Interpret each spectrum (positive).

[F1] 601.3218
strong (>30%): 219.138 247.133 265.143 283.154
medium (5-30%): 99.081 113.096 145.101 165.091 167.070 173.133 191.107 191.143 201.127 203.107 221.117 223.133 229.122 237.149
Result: Composition C30H49O12+; not identified further. Confidence 0.99. Elutes at 3.9 min.
Annotated peaks: 99.081 = C6H11O+; 113.096 = C7H13O+; 145.101 = C11H13+; 165.091 = C10H13O2+; 167.070 = C9H11O3+; 173.133 = C13H17+; 191.107 = C12H15O2+; 191.143 = C13H19O+; 201.127 = C14H17O+; 203.107 = C13H15O2+; 219.138 = C14H19O2+; 221.117 = C13H17O3+; 223.133 = C13H19O3+; 229.122 = C15H17O2+; 237.149 = C14H21O3+; 247.133 = C15H19O3+; 265.143 = C15H21O4+; 283.154 = C15H23O5+

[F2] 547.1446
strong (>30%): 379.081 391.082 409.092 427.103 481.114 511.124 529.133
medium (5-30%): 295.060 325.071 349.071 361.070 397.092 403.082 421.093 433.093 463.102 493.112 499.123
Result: Composition C26H27O13+; not identified further. Class: Flavonoids. Confidence 1.00. Elutes at 4.0 min.
Annotated peaks: 295.060 = C17H11O5+; 325.071 = C18H13O6+; 349.071 = C20H13O6+; 379.081 = C21H15O7+; 397.092 = C21H17O8+; 403.082 = C23H15O7+; 409.092 = C22H17O8+; 421.093 = C23H17O8+; 427.103 = C22H19O9+; 433.093 = C24H17O8+; 463.102 = C25H19O9+ (loss of CH8O4); 481.114 = C25H21O10+ (loss of CH6O3); 493.112 = C26H21O10+ (loss of 3 H2O); 499.123 = C25H23O11+ (loss of CH4O2); 511.124 = C26H23O11+ (loss of 2 H2O); 529.133 = C26H25O12+ (loss of H2O)

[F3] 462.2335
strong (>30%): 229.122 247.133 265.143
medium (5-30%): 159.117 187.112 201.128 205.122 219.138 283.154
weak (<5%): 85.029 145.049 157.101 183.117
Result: Likely formula C21H32O10 ([M+NH4]+, ion C21H36NO10+). Confidence 0.95. Elutes at 4.1 min.
Annotated peaks: 85.029 = C4H5O2+; 159.117 = C12H15+; 187.112 = C13H15O+; 201.128 = C14H17O+; 205.122 = C13H17O2+; 219.138 = C14H19O2+; 229.122 = C15H17O2+; 247.133 = C15H19O3+; 265.143 = C15H21O4+; 283.154 = C15H23O5+

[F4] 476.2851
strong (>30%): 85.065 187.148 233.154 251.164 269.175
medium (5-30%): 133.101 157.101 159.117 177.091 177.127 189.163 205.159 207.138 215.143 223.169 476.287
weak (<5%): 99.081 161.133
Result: Likely formula C23H38O9 ([M+NH4]+, ion C23H42NO9+). Confidence 0.93. Elutes at 4.1 min.
Annotated peaks: 85.065 = C5H9O+; 99.081 = C6H11O+; 133.101 = C10H13+; 157.101 = C12H13+; 159.117 = C12H15+; 161.133 = C12H17+; 177.091 = C11H13O2+; 177.127 = C12H17O+; 187.148 = C14H19+; 189.163 = C14H21+; 205.159 = C14H21O+; 207.138 = C13H19O2+; 215.143 = C15H19O+; 223.169 = C14H23O2+; 233.154 = C15H21O2+; 251.164 = C15H23O3+; 269.175 = C15H25O4+; 476.287 = C23H42NO9+ (precursor)

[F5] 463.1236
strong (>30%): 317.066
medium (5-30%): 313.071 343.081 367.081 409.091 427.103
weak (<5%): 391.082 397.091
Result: Composition C22H23O11+; not identified further. Class: Flavonoids. Confidence 1.00. Elutes at 4.2 min.
Annotated peaks: 313.071 = C17H13O6+; 317.066 = C16H13O7+; 343.081 = C18H15O7+; 367.081 = C20H15O7+ (loss of C2H8O4); 409.091 = C22H17O8+ (loss of 3 H2O); 427.103 = C22H19O9+ (loss of 2 H2O)

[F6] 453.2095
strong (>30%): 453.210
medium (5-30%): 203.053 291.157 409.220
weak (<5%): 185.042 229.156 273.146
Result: Likely formula C21H34O9 ([M+Na]+, ion C21H34NaO9+). Confidence 0.99. Elutes at 4.2 min.
Annotated peaks: 203.053 = C6H12NaO6+; 273.146 = C15H22NaO3+; 291.157 = C15H24NaO4+; 409.220 = C20H34NaO7+ (loss of CO2); 453.210 = C21H34NaO9+ (precursor)

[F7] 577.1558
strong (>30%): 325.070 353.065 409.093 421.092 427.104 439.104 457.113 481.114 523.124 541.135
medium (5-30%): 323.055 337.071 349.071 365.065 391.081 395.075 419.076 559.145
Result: Composition C27H29O14+; not identified further. Confidence 1.00. Elutes at 4.3 min.
Candidates for C27H30O15 [M+H-H2O]+, with the chance of each: Vicenin 2, O=c1cc(-c2ccc(O)cc2)oc2c(C3OC(CO)C(O)C(O)C3O)c(O)c(C3OC(CO)C(O)C(O)C3O)c(O)c12 (0.20); O=c1c(-c2ccc(O)cc2)coc2c(C3OC(CO)C(O)C(O)C3O)c(O)c(C3OC(CO)C(O)C(O)C3O)c(O)c12 (0.06); none of these (0.74)
Annotated peaks: 323.055 = C18H11O6+; 325.070 = C18H13O6+; 337.071 = C19H13O6+; 349.071 = C20H13O6+; 353.065 = C19H13O7+; 365.065 = C20H13O7+; 395.075 = C21H15O8+; 409.093 = C22H17O8+; 427.104 = C22H19O9+; 439.104 = C23H19O9+; 457.113 = C23H21O10+; 481.114 = C25H21O10+ (loss of C2H8O4); 523.124 = C27H23O11+ (loss of 3 H2O); 541.135 = C27H25O12+ (loss of 2 H2O); 559.145 = C27H27O13+ (loss of H2O)

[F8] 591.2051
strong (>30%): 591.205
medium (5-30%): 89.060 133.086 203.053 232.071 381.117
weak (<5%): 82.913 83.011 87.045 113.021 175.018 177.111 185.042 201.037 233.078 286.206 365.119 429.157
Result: Likely formula C27H36O13 ([M+Na]+, ion C27H36NaO13+). Confidence 0.94. Elutes at 4.3 min.
Candidates for C27H36O13 [M+Na]+, with the chance of each: Citrusin B, COc1cc(C(O)C(CO)Oc2c(OC)cc(C=CCO)cc2OC)ccc1OC1OC(CO)C(O)C(O)C1O (0.17); COc1cc(C(O)C(COC2OC(CO)C(O)C(O)C2O)Oc2c(OC)cc(CC=CO)cc2OC)ccc1O (0.14); Guaiacylglycerol beta-sinapyl ether 7-O-glucoside, COc1cc(C(OC2OC(CO)C(O)C(O)C2O)C(CO)Oc2c(OC)cc(C=CCO)cc2OC)ccc1O (0.12); none of these (0.57)
Annotated peaks: 83.011 = C2H4NaO2+; 87.045 = C4H7O2+; 89.060 = C4H9O2+; 113.021 = C3H6NaO3+; 133.086 = C6H13O3+; 185.042 = C6H10NaO5+; 201.037 = C6H10NaO6+; 203.053 = C6H12NaO6+; 232.071 = C11H13NaO4+•; 233.078 = C11H14NaO4+; 365.119 = C16H22NaO8+; 591.205 = C27H36NaO13+ (precursor)

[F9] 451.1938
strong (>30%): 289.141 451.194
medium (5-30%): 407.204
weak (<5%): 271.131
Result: Likely formula C21H32O9 ([M+Na]+, ion C21H32NaO9+). Confidence 0.98. Elutes at 4.3 min.
Annotated peaks: 271.131 = C15H20NaO3+; 289.141 = C15H22NaO4+; 407.204 = C20H32NaO7+ (loss of CO2); 451.194 = C21H32NaO9+ (precursor)

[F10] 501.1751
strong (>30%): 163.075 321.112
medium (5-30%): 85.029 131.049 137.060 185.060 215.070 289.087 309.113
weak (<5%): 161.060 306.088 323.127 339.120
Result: Composition C26H29O10+; not identified further. Confidence 0.97. Elutes at 4.4 min.
Annotated peaks: 85.029 = C4H5O2+; 131.049 = C9H7O+; 137.060 = C8H9O2+; 161.060 = C10H9O2+; 163.075 = C10H11O2+; 185.060 = C12H9O2+; 215.070 = C13H11O3+; 289.087 = C19H13O3+; 309.113 = C19H17O4+; 321.112 = C20H17O4+

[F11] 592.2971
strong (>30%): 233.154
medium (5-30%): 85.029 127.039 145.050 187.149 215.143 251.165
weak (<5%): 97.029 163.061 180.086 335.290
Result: Likely formula C27H42O13 ([M+NH4]+, ion C27H46NO13+). Confidence 0.95. Elutes at 4.5 min.
Annotated peaks: 85.029 = C4H5O2+; 97.029 = C5H5O2+; 127.039 = C6H7O3+; 145.050 = C6H9O4+; 163.061 = C6H11O5+; 187.149 = C14H19+; 215.143 = C15H19O+; 233.154 = C15H21O2+; 251.165 = C15H23O3+

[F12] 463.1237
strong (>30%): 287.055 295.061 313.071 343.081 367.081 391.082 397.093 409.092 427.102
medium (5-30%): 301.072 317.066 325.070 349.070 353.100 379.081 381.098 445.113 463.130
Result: Composition C22H23O11+; not identified further. Confidence 1.00. Elutes at 4.5 min.
Annotated peaks: 287.055 = C15H11O6+; 295.061 = C17H11O5+; 301.072 = C16H13O6+; 313.071 = C17H13O6+; 317.066 = C16H13O7+; 325.070 = C18H13O6+; 343.081 = C18H15O7+; 349.070 = C20H13O6+; 367.081 = C20H15O7+ (loss of C2H8O4); 379.081 = C21H15O7+ (loss of CH8O4); 381.098 = C21H17O7+ (loss of CH6O4); 391.082 = C22H15O7+ (loss of H8O4); 397.093 = C21H17O8+ (loss of CH6O3); 409.092 = C22H17O8+ (loss of 3 H2O); 427.102 = C22H19O9+ (loss of 2 H2O); 445.113 = C22H21O10+ (loss of H2O)

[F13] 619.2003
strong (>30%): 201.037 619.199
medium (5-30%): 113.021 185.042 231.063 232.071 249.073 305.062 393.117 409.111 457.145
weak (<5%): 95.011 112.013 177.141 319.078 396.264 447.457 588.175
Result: Likely formula C28H36O14 ([M+Na]+, ion C28H36NaO14+). Confidence 0.97. Elutes at 4.5 min.
Annotated peaks: 95.011 = C3H4NaO2+; 113.021 = C3H6NaO3+; 185.042 = C6H10NaO5+; 201.037 = C6H10NaO6+; 231.063 = C11H12NaO4+; 232.071 = C11H13NaO4+•; 249.073 = C11H14NaO5+; 305.062 = C13H14NaO7+; 319.078 = C14H16NaO7+; 409.111 = C17H22NaO10+; 457.145 = C22H26NaO9+; 619.199 = C28H36NaO14+ (precursor)

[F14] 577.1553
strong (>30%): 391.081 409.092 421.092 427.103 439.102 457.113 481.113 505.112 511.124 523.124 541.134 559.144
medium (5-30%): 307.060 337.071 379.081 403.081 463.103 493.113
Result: Composition C27H29O14+; not identified further. Confidence 1.00. Elutes at 4.7 min.
Candidates for C27H30O15 [M+H-H2O]+, with the chance of each: Vicenin 2, O=c1cc(-c2ccc(O)cc2)oc2c(C3OC(CO)C(O)C(O)C3O)c(O)c(C3OC(CO)C(O)C(O)C3O)c(O)c12 (0.20); O=c1c(-c2ccc(O)cc2)coc2c(C3OC(CO)C(O)C(O)C3O)c(O)c(C3OC(CO)C(O)C(O)C3O)c(O)c12 (0.06); none of these (0.74)
Annotated peaks: 307.060 = C18H11O5+; 337.071 = C19H13O6+; 379.081 = C21H15O7+; 409.092 = C22H17O8+; 427.103 = C22H19O9+; 439.102 = C23H19O9+; 457.113 = C23H21O10+; 463.103 = C25H19O9+; 481.113 = C25H21O10+ (loss of C2H8O4); 493.113 = C26H21O10+ (loss of CH8O4); 505.112 = C27H21O10+ (loss of H8O4); 511.124 = C26H23O11+ (loss of CH6O3); 523.124 = C27H23O11+ (loss of 3 H2O); 541.134 = C27H25O12+ (loss of 2 H2O); 559.144 = C27H27O13+ (loss of H2O)

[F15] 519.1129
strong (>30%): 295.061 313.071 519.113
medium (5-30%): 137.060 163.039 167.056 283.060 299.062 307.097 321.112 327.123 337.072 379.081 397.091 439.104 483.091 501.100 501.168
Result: Likely formula C24H22O13 ([M+H]+, ion C24H23O13+). Confidence 0.93. Elutes at 4.7 min.
Annotated peaks: 137.060 = C8H9O2+; 163.039 = C9H7O3+; 167.056 = C5H11O6+; 283.060 = C16H11O5+; 295.061 = C17H11O5+; 299.062 = C9H15O11+; 307.097 = C19H15O4+; 313.071 = C17H13O6+; 321.112 = C20H17O4+; 327.123 = C19H19O5+; 337.072 = C19H13O6+; 379.081 = C21H15O7+; 397.091 = C21H17O8+; 439.104 = C23H19O9+ (loss of CH4O4); 483.091 = C24H19O11+ (loss of 2 H2O); 519.113 = C24H23O13+ (precursor)

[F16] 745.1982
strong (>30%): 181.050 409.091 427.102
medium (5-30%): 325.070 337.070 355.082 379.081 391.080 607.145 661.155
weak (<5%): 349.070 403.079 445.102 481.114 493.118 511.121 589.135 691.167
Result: Likely formula C35H36O18 ([M+H]+, ion C35H37O18+). Confidence 1.00. Elutes at 4.8 min.
Annotated peaks: 181.050 = C9H9O4+; 325.070 = C18H13O6+; 337.070 = C19H13O6+; 349.070 = C20H13O6+; 355.082 = C19H15O7+; 379.081 = C21H15O7+; 391.080 = C22H15O7+; 409.091 = C22H17O8+; 427.102 = C22H19O9+; 445.102 = C11H25O18+; 607.145 = C31H27O13+; 661.155 = C34H29O14+ (loss of CH8O4)

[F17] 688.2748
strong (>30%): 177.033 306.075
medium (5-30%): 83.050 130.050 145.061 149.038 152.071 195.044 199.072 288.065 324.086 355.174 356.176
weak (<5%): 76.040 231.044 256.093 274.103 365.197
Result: Composition C30H46N3O13S+; not identified further. Confidence 0.99. Elutes at 4.8 min.
Annotated peaks: 83.050 = C5H7O+; 130.050 = C5H8NO3+; 145.061 = C5H9N2O3+; 152.071 = C8H10NO2+; 199.072 = C8H11N2O4+; 256.093 = C10H14N3O5+; 274.103 = C10H16N3O6+; 356.176 = C23H22N3O+; 365.197 = C20H29O6+

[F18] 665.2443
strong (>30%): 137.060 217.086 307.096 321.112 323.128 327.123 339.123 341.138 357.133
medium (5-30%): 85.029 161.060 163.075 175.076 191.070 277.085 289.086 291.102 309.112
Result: Composition C32H41O15+; not identified further. Confidence 0.96. Elutes at 4.9 min.
Annotated peaks: 85.029 = C4H5O2+; 137.060 = C8H9O2+; 161.060 = C10H9O2+; 163.075 = C10H11O2+; 175.076 = C11H11O2+; 191.070 = C11H11O3+; 217.086 = C13H13O3+; 277.085 = C18H13O3+; 289.086 = C19H13O3+; 291.102 = C19H15O3+; 307.096 = C19H15O4+; 309.112 = C19H17O4+; 321.112 = C20H17O4+; 323.128 = C20H19O4+; 327.123 = C19H19O5+; 339.123 = C20H19O5+; 341.138 = C20H21O5+; 357.133 = C20H21O6+

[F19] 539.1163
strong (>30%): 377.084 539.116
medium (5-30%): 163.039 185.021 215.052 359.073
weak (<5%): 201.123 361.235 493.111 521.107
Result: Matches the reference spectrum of Isochlorogenic acid A. Formula C25H24O12, ion [M+Na]+, structure O=C(C=Cc1ccc(O)c(O)c1)OC1CC(O)(C(=O)O)CC(OC(=O)C=Cc2ccc(O)c(O)c2)C1O. Elutes at 4.9 min.
Annotated peaks: 163.039 = C9H7O3+ caffeoyl acylium; 185.021 = C9H6NaO3+; 215.052 = C7H12NaO6+; 359.073 = C16H16NaO8+; 377.084 = C16H18NaO9+; 493.111 = C24H22NaO10+ (loss of CH2O2); 521.107 = C25H22NaO11+ (loss of H2O); 539.116 = C25H24NaO12+ (precursor)

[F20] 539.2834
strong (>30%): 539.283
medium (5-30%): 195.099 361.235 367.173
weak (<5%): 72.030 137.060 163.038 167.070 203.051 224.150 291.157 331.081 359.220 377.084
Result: Likely formula C26H44O10 ([M+Na]+, ion C26H44NaO10+). Confidence 0.95. Elutes at 5.1 min.
Annotated peaks: 137.060 = C8H9O2+; 163.038 = C9H7O3+; 167.070 = C9H11O3+; 195.099 = C9H16NaO3+; 291.157 = C15H24NaO4+; 359.220 = C20H32NaO4+; 361.235 = C20H34NaO4+; 367.173 = C17H28NaO7+; 539.283 = C26H44NaO10+ (precursor)

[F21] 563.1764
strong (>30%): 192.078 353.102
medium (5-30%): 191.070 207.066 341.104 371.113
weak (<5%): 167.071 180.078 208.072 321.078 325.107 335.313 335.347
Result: Likely formula C27H30O13 ([M+H]+, ion C27H31O13+). Confidence 0.92. Elutes at 5.1 min.
Annotated peaks: 191.070 = C11H11O3+; 192.078 = C11H12O3+•; 207.066 = C11H11O4+; 341.104 = C19H17O6+; 353.102 = C20H17O6+; 371.113 = C20H19O7+

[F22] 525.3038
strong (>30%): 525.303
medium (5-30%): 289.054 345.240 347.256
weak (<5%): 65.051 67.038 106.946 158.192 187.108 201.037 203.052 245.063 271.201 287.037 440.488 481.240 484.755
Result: Likely formula C26H46O9 ([M+Na]+, ion C26H46NaO9+). Confidence 0.92. Elutes at 5.1 min.
Annotated peaks: 201.037 = C6H10NaO6+; 203.052 = C6H12NaO6+; 245.063 = C8H14NaO7+; 287.037 = C9H12NaO9+; 289.054 = C9H14NaO9+; 345.240 = C20H34NaO3+; 347.256 = C20H36NaO3+; 481.240 = C23H38NaO9+ (loss of C3H8); 525.303 = C26H46NaO9+ (precursor)

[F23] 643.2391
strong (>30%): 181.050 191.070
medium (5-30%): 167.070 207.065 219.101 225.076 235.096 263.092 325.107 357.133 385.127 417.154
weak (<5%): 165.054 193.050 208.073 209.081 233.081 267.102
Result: [M+H]+, C33H38O13, COc1cc(C(=O)C(CO)Oc2c(OC)cc(C3OCC4C(c5cc(OC)c(O)c(OC)c5)OCC34)cc2OC)cc(OC)c1O, HDPP-syringaresinol [level 2]. Elutes at 5.1 min.
Annotated peaks: 165.054 = C9H9O3+; 167.070 = C9H11O3+; 181.050 = C9H9O4+ (*C(=O)c1cc(OC)c(O)c(OC)c1); 191.070 = C11H11O3+; 193.050 = C10H9O4+; 207.065 = C11H11O4+; 209.081 = C11H13O4+; 219.101 = C13H15O3+; 225.076 = C11H13O5+ (*C(CO)C(=O)c1cc(OC)c(O)c(OC)c1); 233.081 = C13H13O4+; 235.096 = C13H15O4+; 263.092 = C14H15O5+; 267.102 = C17H15O3+; 325.107 = C19H17O5+; 357.133 = C20H21O6+; 385.127 = C21H21O7+; 417.154 = C22H25O8+

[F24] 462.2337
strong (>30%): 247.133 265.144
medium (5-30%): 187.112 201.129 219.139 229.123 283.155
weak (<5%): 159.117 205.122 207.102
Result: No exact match. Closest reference: Atractyloside A, CC(C)(OC1OC(CO)C(O)C(O)C1O)C1CCC(O)(CO)C2CC(=O)C(C)(O)C2C1 ([M+NH4]+ 466.2647), shifted by -4.0313 (-H4). (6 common, 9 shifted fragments) So [M+NH4]+ of C21H32O10. Treat the relationship as a lead only. Elutes at 5.1 min.
Annotated peaks: 159.117 = C12H15+; 187.112 = C13H15O+; 201.129 = C14H17O+; 219.139 = C14H19O2+; 229.123 = C15H17O2+; 247.133 = C15H19O3+; 265.144 = C15H21O4+

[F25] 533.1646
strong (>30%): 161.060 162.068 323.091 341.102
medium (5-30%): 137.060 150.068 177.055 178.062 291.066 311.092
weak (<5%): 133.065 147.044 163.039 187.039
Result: Likely formula C26H28O12 ([M+H]+, ion C26H29O12+). Confidence 0.92. Elutes at 5.1 min.
Annotated peaks: 137.060 = C8H9O2+; 161.060 = C10H9O2+; 162.068 = C10H10O2+•; 163.039 = C9H7O3+; 177.055 = C10H9O3+; 291.066 = C18H11O4+; 311.092 = C18H15O5+; 323.091 = C19H15O5+; 341.102 = C19H17O6+

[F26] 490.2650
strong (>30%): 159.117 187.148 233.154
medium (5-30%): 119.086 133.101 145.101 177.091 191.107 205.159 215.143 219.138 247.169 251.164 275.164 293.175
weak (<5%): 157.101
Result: Likely formula C23H36O10 ([M+NH4]+, ion C23H40NO10+). Class: Prenol lipids. Confidence 0.99. Elutes at 5.2 min.
Annotated peaks: 119.086 = C9H11+; 133.101 = C10H13+; 145.101 = C11H13+; 159.117 = C12H15+; 177.091 = C11H13O2+; 187.148 = C14H19+; 191.107 = C12H15O2+; 205.159 = C14H21O+; 215.143 = C15H19O+; 219.138 = C14H19O2+; 233.154 = C15H21O2+; 247.169 = C16H23O2+; 251.164 = C15H23O3+; 293.175 = C17H25O4+

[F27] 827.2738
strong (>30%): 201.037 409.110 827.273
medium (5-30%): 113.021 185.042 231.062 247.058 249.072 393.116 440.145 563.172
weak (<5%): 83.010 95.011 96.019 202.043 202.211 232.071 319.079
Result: Likely formula C39H48O18 ([M+Na]+, ion C39H48NaO18+). Confidence 0.96. Elutes at 5.3 min.
Annotated peaks: 83.010 = C2H4NaO2+; 95.011 = C3H4NaO2+; 113.021 = C3H6NaO3+; 185.042 = C6H10NaO5+; 201.037 = C6H10NaO6+; 231.062 = C11H12NaO4+; 247.058 = C11H12NaO5+; 249.072 = C11H14NaO5+; 319.079 = C14H16NaO7+; 393.116 = C17H22NaO9+; 409.110 = C17H22NaO10+; 563.172 = C25H32NaO13+; 827.273 = C39H48NaO18+ (precursor)

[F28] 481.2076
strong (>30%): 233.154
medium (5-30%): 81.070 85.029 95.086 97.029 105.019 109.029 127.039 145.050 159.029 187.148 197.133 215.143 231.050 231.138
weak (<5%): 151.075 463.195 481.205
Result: Likely formula C24H32O10 ([M+H]+, ion C24H33O10+). Confidence 0.90. Elutes at 5.5 min.
Annotated peaks: 81.070 = C6H9+; 85.029 = C4H5O2+; 95.086 = C7H11+; 97.029 = C5H5O2+; 105.019 = C3H5O4+; 109.029 = C6H5O2+; 127.039 = C6H7O3+; 145.050 = C6H9O4+; 151.075 = C9H11O2+; 159.029 = C6H7O5+; 187.148 = C14H19+; 197.133 = C15H17+; 215.143 = C15H19O+; 231.050 = C9H11O7+; 231.138 = C15H19O2+; 233.154 = C15H21O2+; 463.195 = C24H31O9+ (loss of H2O); 481.205 = C24H33O10+ (precursor)

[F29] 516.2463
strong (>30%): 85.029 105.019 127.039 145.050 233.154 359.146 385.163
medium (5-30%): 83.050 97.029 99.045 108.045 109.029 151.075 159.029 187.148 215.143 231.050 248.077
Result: Likely formula C24H34O11 ([M+NH4]+, ion C24H38NO11+). Confidence 0.96. Elutes at 5.5 min.
Annotated peaks: 83.050 = C5H7O+; 85.029 = C4H5O2+; 97.029 = C5H5O2+; 99.045 = C5H7O2+; 105.019 = C3H5O4+; 109.029 = C6H5O2+; 127.039 = C6H7O3+; 145.050 = C6H9O4+; 151.075 = C9H11O2+; 159.029 = C6H7O5+; 187.148 = C14H19+; 215.143 = C15H19O+; 231.050 = C9H11O7+; 233.154 = C15H21O2+; 248.077 = C9H14NO7+

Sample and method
Organism: Ratibida pinnata
Mass spectrometer: Orbitrap Fusion
Setting: botanical garden, adult live plants
Material: flower
Project: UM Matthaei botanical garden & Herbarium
